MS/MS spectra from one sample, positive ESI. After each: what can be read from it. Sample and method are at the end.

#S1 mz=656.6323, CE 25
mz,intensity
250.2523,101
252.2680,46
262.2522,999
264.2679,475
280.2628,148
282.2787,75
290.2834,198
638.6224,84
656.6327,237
Ion formula C44H82NO2+; adduct and structure open. Elutes at 850 s.
Peaks:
250.2523: C17H32N+
252.2680: C17H34N+
262.2522: C18H32N+
264.2679: C18H34N+
280.2628: C18H34NO+
282.2787: C18H36NO+
290.2834: C20H36N+
638.6224: C44H80NO+
656.6327: precursor

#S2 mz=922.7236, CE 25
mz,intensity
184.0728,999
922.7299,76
[M+H]+ of PC 46:4, C54H100NO8P. Elutes at 850 s.
Peaks:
184.0728: C5H15NO4P+
922.7299: precursor

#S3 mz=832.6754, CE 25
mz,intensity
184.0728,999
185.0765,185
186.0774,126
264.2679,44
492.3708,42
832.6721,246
[M+H]+ of PC 39:0, C47H94NO8P. Elutes at 850 s.
Peaks:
184.0728: C5H15NO4P+
264.2679: C18H34N+
832.6721: precursor

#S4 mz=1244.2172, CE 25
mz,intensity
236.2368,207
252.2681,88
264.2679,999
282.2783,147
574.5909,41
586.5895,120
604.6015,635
Ion formula C80H159N2O6+; adduct and structure open. Elutes at 850 s.
Peaks:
236.2368: C16H30N+
252.2681: C17H34N+
264.2679: C18H34N+

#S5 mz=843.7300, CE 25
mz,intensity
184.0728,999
Ion formula C49H100N2O6P+; adduct and structure open. Elutes at 851 s.
Peaks:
184.0728: C5H15NO4P+

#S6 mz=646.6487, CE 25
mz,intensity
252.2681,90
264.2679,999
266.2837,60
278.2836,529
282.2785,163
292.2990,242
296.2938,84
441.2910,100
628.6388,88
Ion C43H84NO2+, likely [M+H-H2O]+ of C43H85NO3; structure open. Elutes at 852 s.
Peaks:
252.2681: C17H34N+
264.2679: C18H34N+
266.2837: C18H36N+
278.2836: C19H36N+
282.2785: C18H36NO+
292.2990: C20H38N+
628.6388: C43H82NO+

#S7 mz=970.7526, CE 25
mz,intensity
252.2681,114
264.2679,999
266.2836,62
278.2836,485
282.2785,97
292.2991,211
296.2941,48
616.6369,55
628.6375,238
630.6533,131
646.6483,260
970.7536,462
Ion C55H104NO12+, likely [M+H-H2O]+ of C55H105NO13; structure open. Elutes at 852 s.
Peaks:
252.2681: C17H34N+
264.2679: C18H34N+
266.2836: C18H36N+
278.2836: C19H36N+
282.2785: C18H36NO+
292.2991: C20H38N+
296.2941: C19H38NO+
628.6375: C43H82NO+
630.6533: C43H84NO+
646.6483: C43H84NO2+
970.7536: precursor

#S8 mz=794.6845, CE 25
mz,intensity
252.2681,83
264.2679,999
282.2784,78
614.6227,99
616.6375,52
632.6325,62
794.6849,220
Ion C48H92NO7+, likely [M+H-H2O]+ of C48H93NO8; structure open. Elutes at 853 s.
Peaks:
252.2681: C17H34N+
264.2679: C18H34N+
282.2784: C18H36NO+
614.6227: C42H80NO+
616.6375: C42H82NO+
632.6325: C42H82NO2+
794.6849: precursor

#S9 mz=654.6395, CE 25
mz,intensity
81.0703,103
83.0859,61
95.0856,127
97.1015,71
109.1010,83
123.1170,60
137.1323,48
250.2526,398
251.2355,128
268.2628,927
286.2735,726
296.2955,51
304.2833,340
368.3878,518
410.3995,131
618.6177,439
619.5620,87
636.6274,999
Ion C41H84NO4+, likely [M+H]+ of C41H83NO4; structure open. Elutes at 855 s.
Peaks:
81.0703: C6H9+
83.0859: C6H11+
95.0856: C7H11+
97.1015: C7H13+
109.1010: C8H13+
123.1170: C9H15+
137.1323: C10H17+
250.2526: C17H32N+
268.2628: C17H34NO+
286.2735: C17H36NO2+
296.2955: C19H38NO+
368.3878: C24H50NO+
410.3995: C26H52NO2+
618.6177: C41H80NO2+
636.6274: C41H82NO3+

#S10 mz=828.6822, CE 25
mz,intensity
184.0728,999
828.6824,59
Ion C48H95NO7P+, likely [M+H]+ of C48H94NO7P; structure open. Elutes at 856 s.
Peaks:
184.0728: C5H15NO4P+
828.6824: precursor

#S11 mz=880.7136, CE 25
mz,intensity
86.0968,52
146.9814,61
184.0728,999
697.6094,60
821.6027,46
[M+H]+ of PC O-44:4, C52H98NO7P. Elutes at 857 s.
Peaks:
86.0968: C5H12N+
184.0728: C5H15NO4P+

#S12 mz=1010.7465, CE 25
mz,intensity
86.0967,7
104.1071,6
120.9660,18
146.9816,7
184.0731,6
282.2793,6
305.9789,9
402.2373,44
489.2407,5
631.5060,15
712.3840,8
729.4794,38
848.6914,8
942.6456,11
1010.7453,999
[M+Na]+ of Hex2Cer 43:1;O2, C55H105NO13. Another ion of the same compound would help confirm this. Elutes at 859 s.
Peaks:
86.0967: C5H12N+
104.1071: C5H14NO+
282.2793: C18H36NO+
729.4794: C39H69O12+
1010.7453: precursor

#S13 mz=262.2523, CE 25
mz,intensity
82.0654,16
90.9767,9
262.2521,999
Ion formula C18H32N+; adduct and structure open. Elutes at 860 s.
Peaks:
82.0654: C5H8N+
262.2521: precursor

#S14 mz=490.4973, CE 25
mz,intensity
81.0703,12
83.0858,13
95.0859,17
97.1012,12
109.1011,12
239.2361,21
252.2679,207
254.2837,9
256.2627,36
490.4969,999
Formula only (level 4): ion C33H64NO+; adduct uncertain. Elutes at 861 s.
Peaks:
81.0703: C6H9+
83.0858: C6H11+
95.0859: C7H11+
97.1012: C7H13+
109.1011: C8H13+
252.2679: C17H34N+
254.2837: C17H36N+
256.2627: C16H34NO+
490.4969: precursor

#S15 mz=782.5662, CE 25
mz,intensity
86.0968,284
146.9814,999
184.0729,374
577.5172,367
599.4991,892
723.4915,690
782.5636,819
[M+Na]+ of PC 34:1, C42H82NO8P. Elutes at 864 s.
Peaks:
86.0968: C5H12N+
146.9814: C2H5NaO4P+
577.5172: C35H70NaO4+
782.5636: precursor

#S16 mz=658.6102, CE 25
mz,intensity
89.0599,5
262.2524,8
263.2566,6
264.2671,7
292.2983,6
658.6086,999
[M+Na]+ of Cer 41:1;O2, C41H81NO3. Another ion of the same compound would help confirm this. Elutes at 866 s.
Peaks:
262.2524: C18H32N+
264.2671: C16H35NNa+
292.2983: C18H39NNa+
658.6086: precursor

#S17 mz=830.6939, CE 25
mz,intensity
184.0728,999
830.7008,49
[M+H]+ of PC O-40:1, C48H96NO7P. Elutes at 867 s.
Peaks:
184.0728: C5H15NO4P+
830.7008: precursor

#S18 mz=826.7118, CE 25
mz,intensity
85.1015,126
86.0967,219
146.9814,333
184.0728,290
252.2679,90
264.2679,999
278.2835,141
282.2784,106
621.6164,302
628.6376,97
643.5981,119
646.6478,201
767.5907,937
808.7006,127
HexCer 18:1;O2/25:0, C49H95NO8, [M+H]+; hexosylceramide by its class-specific fragments. Double-bond positions are not determined. Elutes at 867 s.
Peaks:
85.1015: C6H13+
252.2679: C17H34N+
264.2679: C18H34N+
278.2835: C19H36N+
282.2784: C18H36NO+
621.6164: C41H81O3+
628.6376: C43H82NO+
808.7006: C49H94NO7+

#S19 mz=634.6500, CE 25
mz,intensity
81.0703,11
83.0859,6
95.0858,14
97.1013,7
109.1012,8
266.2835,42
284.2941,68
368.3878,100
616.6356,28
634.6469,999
[M+H-H2O]+ of Cer 42:0;O2, C42H85NO3. Elutes at 871 s.
Peaks:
81.0703: C6H9+
83.0859: C6H11+
95.0858: C7H11+
97.1013: C7H13+
109.1012: C8H13+
266.2835: C18H36N+
284.2941: C18H38NO+
368.3878: C24H50NO+
634.6469: precursor

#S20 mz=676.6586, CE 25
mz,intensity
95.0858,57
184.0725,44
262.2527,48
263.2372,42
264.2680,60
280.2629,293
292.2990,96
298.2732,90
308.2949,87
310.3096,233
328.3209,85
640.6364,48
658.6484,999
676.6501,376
Ion C44H86NO3+, likely [M+H]+ of C44H85NO3; structure open. Elutes at 873 s.
Peaks:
95.0858: C7H11+
262.2527: C18H32N+
263.2372: C18H31O+
264.2680: C18H34N+
280.2629: C18H34NO+
308.2949: C20H38NO+
328.3209: C20H42NO2+
658.6484: C44H84NO2+

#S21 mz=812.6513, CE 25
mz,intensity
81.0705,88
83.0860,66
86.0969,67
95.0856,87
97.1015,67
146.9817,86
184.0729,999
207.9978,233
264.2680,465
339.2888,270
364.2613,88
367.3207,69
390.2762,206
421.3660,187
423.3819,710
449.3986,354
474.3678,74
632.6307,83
Ion C47H91NO7P+, likely [M+H]+ of C47H90NO7P; structure open. Class: Glycerophospholipids. Elutes at 873 s.
Peaks:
81.0705: C6H9+
83.0860: C6H11+
86.0969: C5H12N+
95.0856: C7H11+
97.1015: C7H13+
184.0729: C5H15NO4P+
264.2680: C18H34N+
339.2888: C21H39O3+
364.2613: C18H39NO4P+
367.3207: C23H43O3+
390.2762: C20H41NO4P+
449.3986: C29H53O3+

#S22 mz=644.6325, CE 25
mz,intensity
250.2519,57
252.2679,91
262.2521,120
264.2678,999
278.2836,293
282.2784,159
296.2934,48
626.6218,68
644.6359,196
Ion formula C43H82NO2+; adduct and structure open. Elutes at 874 s.
Peaks:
252.2679: C17H34N+
262.2521: C18H32N+
264.2678: C18H34N+
278.2836: C19H36N+
282.2784: C18H36NO+
626.6218: C43H80NO+
644.6359: precursor

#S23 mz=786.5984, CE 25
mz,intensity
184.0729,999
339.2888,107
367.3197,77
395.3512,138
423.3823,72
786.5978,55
Fragments are those of a phosphatidylcholine. Mass fits PC 36:2, C44H84NO8P, as [M+H]+. Elutes at 875 s.
Peaks:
184.0729: C5H15NO4P+
339.2888: C21H39O3+
367.3197: C23H43O3+
395.3512: C25H47O3+
423.3823: C27H51O3+
786.5978: precursor

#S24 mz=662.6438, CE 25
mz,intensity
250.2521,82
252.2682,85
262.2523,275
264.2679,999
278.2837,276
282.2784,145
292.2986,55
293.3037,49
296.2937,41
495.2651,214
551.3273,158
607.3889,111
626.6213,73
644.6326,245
ceramide; Cer 18:1;O2/25:1; C43H83NO3; [M+H]+. Elutes at 877 s.
Peaks:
252.2682: C17H34N+
262.2523: C18H32N+
264.2679: C18H34N+
278.2837: C19H36N+
282.2784: C18H36NO+
644.6326: C43H82NO2+

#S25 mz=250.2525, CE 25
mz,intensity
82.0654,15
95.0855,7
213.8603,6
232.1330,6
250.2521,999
Ion formula C17H32N+; adduct and structure open. May be an in-source fragment. Elutes at 877 s.
Peaks:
82.0654: C5H8N+
95.0855: C7H11+
250.2521: precursor

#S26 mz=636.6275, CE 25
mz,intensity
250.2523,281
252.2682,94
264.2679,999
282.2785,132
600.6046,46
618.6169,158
Level 3: Cer 18:1;O2/23:0 | C41H81NO3 | [M+H]+. Double-bond positions are not determined. Elutes at 878 s.
Peaks:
250.2523: C17H32N+
252.2682: C17H34N+
264.2679: C18H34N+
282.2785: C18H36NO+
618.6169: C41H80NO2+

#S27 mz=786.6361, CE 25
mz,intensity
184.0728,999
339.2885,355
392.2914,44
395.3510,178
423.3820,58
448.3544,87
Ion formula C45H89NO7P+; adduct and structure open. Class: Glycerophospholipids. Elutes at 879 s.
Peaks:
184.0728: C5H15NO4P+
339.2885: C21H39O3+
392.2914: C20H43NO4P+
395.3510: C25H47O3+
448.3544: C24H51NO4P+

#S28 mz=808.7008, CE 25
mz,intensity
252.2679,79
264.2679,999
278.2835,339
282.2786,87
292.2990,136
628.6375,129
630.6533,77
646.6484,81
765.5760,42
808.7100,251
Ion C49H94NO7+, likely [M+H-H2O]+ of C49H95NO8; structure open. Elutes at 881 s.
Peaks:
252.2679: C17H34N+
264.2679: C18H34N+
278.2835: C19H36N+
282.2786: C18H36NO+
628.6375: C43H82NO+
630.6533: C43H84NO+
646.6484: C43H84NO2+
808.7100: precursor

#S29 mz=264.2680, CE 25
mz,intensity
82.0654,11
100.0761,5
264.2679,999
Ion formula C18H34N+; adduct and structure open. May be an in-source fragment. Elutes at 882 s.
Peaks:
82.0654: C5H8N+
264.2679: precursor

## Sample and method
Organism: Homo sapiens
Acquired on: ABI Sciex 6600 TripleTOF
Genotype: circLARP2 knockout
Material: Cultured cells
Strain: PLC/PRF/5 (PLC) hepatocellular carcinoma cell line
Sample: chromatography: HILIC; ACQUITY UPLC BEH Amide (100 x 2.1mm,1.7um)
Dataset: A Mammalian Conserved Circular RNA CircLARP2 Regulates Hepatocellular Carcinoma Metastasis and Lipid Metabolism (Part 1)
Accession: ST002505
